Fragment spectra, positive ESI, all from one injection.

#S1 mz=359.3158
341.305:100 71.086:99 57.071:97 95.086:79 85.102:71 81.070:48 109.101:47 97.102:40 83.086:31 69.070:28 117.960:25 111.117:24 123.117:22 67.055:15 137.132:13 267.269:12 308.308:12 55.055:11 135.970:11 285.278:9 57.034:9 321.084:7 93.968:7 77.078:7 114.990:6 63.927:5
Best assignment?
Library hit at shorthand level: MG 18:0 | C21H42O4 | [M+H]+. Observed at 412 s.
Peaks: 55.055 C4H7+; 57.034 C3H5O+; 57.071 C4H9+; 67.055 C5H7+; 69.070 C5H9+; 71.086 C5H11+; 81.070 C6H9+; 83.086 C6H11+; 85.102 C6H13+; 95.086 C7H11+; 97.102 C7H13+; 109.101 C8H13+; 111.117 C8H15+; 123.117 C9H15+; 137.132 C10H17+; 341.305 C21H41O3+

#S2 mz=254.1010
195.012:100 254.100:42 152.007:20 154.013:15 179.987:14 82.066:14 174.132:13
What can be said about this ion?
Not annotated. Observed at 430 s.

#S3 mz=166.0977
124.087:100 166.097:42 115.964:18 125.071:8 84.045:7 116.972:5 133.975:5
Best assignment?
The ion is C8H12N3O+. Likely class: Organonitrogen compounds. Observed at 436 s.
Peaks: 84.045 C4H6NO+; 124.087 C6H10N3+; 125.071 C6H9N2O+; 166.097 precursor

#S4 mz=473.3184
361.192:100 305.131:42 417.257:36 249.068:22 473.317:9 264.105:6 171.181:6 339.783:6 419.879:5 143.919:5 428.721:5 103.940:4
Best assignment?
Ion C29H46O3P+, likely [M+H]+ of C29H45O3P; structure open. Likely class: Benzene and substituted derivatives. Observed at 438 s.
Peaks: 249.068 C13H14O3P+; 305.131 C17H22O3P+; 361.192 C21H30O3P+; 473.317 precursor
Candidates for C29H45O3P [M+H]+, with the chance of each: 25% CC(C)(C)c1ccc(OP(C)(=O)Oc2ccc(C(C)(C)C)cc2C(C)(C)C)c(C(C)(C)C)c1; 14% bis(2,4-ditert-butylphenyl) methyl phosphite, COP(Oc1ccc(C(C)(C)C)cc1C(C)(C)C)Oc1ccc(C(C)(C)C)cc1C(C)(C)C; 11% Cc1cc(C(C)(C)C)c(OP(O)Oc2ccc(C(C)(C)C)cc2C(C)(C)C)c(C(C)(C)C)c1; 50% something else

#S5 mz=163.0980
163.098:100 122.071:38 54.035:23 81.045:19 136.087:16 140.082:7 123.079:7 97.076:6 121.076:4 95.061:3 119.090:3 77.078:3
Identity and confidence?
The ion is C8H11N4+. Observed at 462 s.
Peaks: 54.035 C3H4N+; 81.045 C4H5N2+; 95.061 C5H7N2+; 97.076 C5H9N2+; 121.076 C7H9N2+; 122.071 C6H8N3+; 123.079 C6H9N3+•; 136.087 C7H10N3+; 163.098 precursor

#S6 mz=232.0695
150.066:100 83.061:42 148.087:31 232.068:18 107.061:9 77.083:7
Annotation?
Not annotated. Observed at 469 s.

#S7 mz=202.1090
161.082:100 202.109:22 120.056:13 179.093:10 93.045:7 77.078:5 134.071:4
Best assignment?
The ion is C10H12N5+. Observed at 471 s.
Peaks: 93.045 C5H5N2+; 120.056 C6H6N3+; 134.071 C7H8N3+; 161.082 C8H9N4+; 202.109 precursor

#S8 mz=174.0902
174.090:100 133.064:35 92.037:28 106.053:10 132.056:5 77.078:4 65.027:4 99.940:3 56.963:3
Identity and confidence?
Not annotated. Observed at 498 s.

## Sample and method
Species: Homo sapiens
MS platform: Q Exactive
This injection: extract: methanol-water (1:1); method: C18 reverse phase, ESI positive, Q Exactive; clinical group: rheumatoid arthritis; treatment: anti-inflammatory diet; time: visit T1; material: blood plasma
Title: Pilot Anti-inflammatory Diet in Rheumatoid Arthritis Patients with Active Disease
Tags: rheumatoid arthritis, diet
